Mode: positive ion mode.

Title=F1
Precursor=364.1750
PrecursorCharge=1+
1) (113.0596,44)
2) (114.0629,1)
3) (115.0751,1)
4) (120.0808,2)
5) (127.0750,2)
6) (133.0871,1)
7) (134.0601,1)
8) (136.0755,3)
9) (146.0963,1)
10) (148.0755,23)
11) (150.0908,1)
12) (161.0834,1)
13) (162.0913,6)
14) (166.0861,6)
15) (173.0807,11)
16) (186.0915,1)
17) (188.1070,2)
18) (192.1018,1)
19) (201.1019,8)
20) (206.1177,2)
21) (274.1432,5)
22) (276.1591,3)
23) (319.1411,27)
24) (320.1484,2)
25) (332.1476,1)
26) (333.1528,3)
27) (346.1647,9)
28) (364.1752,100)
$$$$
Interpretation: Likely formula C19H25NO6 ([M+H]+, ion C19H26NO6+). Estimated probability 0.92. Retention 3.4 min.
Peak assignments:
- m/z 364.1752 C19H26NO6+ precursor
- m/z 346.1647 C19H24NO5+ loss of H2O
- m/z 319.1411 C17H21NO5+•
- m/z 276.1591 C16H22NO3+ loss of C3H4O3
- m/z 274.1432 C16H20NO3+ loss of C3H6O3
- m/z 188.1070 C12H14NO+
- m/z 173.0807 C8H13O4+
- m/z 166.0861 C9H12NO2+
- m/z 162.0913 C10H12NO+
- m/z 148.0755 C9H10NO+
- m/z 136.0755 C8H10NO+
- m/z 120.0808 C8H10N+
- m/z 113.0596 C6H9O2+

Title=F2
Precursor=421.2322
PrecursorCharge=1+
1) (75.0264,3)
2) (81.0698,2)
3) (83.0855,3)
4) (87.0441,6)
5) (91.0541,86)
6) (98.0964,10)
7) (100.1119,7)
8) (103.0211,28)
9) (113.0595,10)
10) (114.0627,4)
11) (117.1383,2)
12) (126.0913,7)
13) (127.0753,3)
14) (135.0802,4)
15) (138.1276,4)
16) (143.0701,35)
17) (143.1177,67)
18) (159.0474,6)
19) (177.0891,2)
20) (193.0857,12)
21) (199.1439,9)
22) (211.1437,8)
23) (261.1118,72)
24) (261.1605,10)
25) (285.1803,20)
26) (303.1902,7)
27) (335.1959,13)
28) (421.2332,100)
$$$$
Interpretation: Likely formula C22H32N2O6 ([M+H]+, ion C22H33N2O6+). Estimated probability 0.94. Retention 3.4 min.
Peak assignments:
- m/z 421.2332 C22H33N2O6+ precursor
- m/z 335.1959 C18H27N2O4+ loss of C4H6O2
- m/z 303.1902 C14H27N2O5+
- m/z 285.1803 C14H25N2O4+
- m/z 261.1605 C15H21N2O2+
- m/z 261.1118 C15H17O4+
- m/z 211.1437 C11H19N2O2+
- m/z 199.1439 C10H19N2O2+
- m/z 193.0857 C11H13O3+
- m/z 143.1177 C7H15N2O+
- m/z 143.0701 C7H11O3+
- m/z 138.1276 C9H16N+
- m/z 135.0802 C9H11O+
- m/z 126.0913 C7H12NO+
- m/z 113.0595 C6H9O2+
- m/z 100.1119 C6H14N+
- m/z 98.0964 C6H12N+
- m/z 91.0541 C7H7+
- m/z 87.0441 C4H7O2+

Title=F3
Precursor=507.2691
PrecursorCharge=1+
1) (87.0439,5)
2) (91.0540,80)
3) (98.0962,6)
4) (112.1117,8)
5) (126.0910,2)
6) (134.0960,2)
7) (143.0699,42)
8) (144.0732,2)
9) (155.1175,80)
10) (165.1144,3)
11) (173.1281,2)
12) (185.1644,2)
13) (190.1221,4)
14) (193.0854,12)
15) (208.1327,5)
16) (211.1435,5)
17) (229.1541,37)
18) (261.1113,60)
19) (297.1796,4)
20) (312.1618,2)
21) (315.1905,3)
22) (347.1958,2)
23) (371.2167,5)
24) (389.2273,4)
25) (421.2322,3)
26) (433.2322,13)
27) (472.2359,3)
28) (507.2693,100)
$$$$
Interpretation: Likely formula C26H38N2O8 ([M+H]+, ion C26H39N2O8+). Estimated probability 0.94. Retention 3.5 min.
Peak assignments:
- m/z 507.2693 C26H39N2O8+ precursor
- m/z 433.2322 C23H33N2O6+ loss of C3H6O2
- m/z 421.2322 C22H33N2O6+ loss of C4H6O2
- m/z 389.2273 C18H33N2O7+
- m/z 371.2167 C18H31N2O6+
- m/z 297.1796 C15H25N2O4+
- m/z 261.1113 C15H17O4+
- m/z 229.1541 C11H21N2O3+
- m/z 211.1435 C11H19N2O2+
- m/z 208.1327 C12H18NO2+
- m/z 193.0854 C11H13O3+
- m/z 190.1221 C12H16NO+
- m/z 155.1175 C8H15N2O+
- m/z 143.0699 C7H11O3+
- m/z 112.1117 C7H14N+
- m/z 98.0962 C6H12N+
- m/z 91.0540 C7H7+
- m/z 87.0439 C4H7O2+

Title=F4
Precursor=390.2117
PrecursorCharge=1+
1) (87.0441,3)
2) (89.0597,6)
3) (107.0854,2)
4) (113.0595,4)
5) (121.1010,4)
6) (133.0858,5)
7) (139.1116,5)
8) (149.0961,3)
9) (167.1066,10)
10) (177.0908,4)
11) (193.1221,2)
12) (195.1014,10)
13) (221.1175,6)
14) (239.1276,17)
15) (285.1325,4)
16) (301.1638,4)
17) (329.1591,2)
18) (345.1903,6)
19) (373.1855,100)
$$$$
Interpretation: Likely formula C18H28O8 ([M+NH4]+, ion C18H32NO8+). Estimated probability 0.97. Retention 3.5 min.
Peak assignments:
- m/z 373.1855 C18H29O8+ loss of NH3
- m/z 345.1903 C17H29O7+ loss of CH3NO
- m/z 301.1638 C15H25O6+ loss of C3H7NO2
- m/z 285.1325 C14H21O6+
- m/z 239.1276 C13H19O4+
- m/z 195.1014 C11H15O3+
- m/z 177.0908 C11H13O2+
- m/z 167.1066 C10H15O2+
- m/z 139.1116 C9H15O+
- m/z 133.0858 C6H13O3+
- m/z 113.0595 C6H9O2+
- m/z 89.0597 C4H9O2+

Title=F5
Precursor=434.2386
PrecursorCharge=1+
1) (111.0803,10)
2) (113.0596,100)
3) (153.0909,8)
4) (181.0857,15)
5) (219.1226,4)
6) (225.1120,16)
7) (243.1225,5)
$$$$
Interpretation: Likely formula C20H32O9 ([M+NH4]+, ion C20H36NO9+). Estimated probability 0.98. Retention 3.5 min.
Peak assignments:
- m/z 243.1225 C12H19O5+
- m/z 225.1120 C12H17O4+
- m/z 181.0857 C10H13O3+
- m/z 153.0909 C9H13O2+
- m/z 113.0596 C6H9O2+
- m/z 111.0803 C7H11O+

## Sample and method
Source: Homo sapiens
MS platform: Q Exactive
Study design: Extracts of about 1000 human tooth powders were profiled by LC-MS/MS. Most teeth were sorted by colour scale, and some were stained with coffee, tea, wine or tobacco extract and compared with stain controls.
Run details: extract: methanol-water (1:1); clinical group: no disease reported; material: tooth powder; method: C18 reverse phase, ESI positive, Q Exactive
Project: phase2 1000 teeth
Keywords: Teeth, Stains
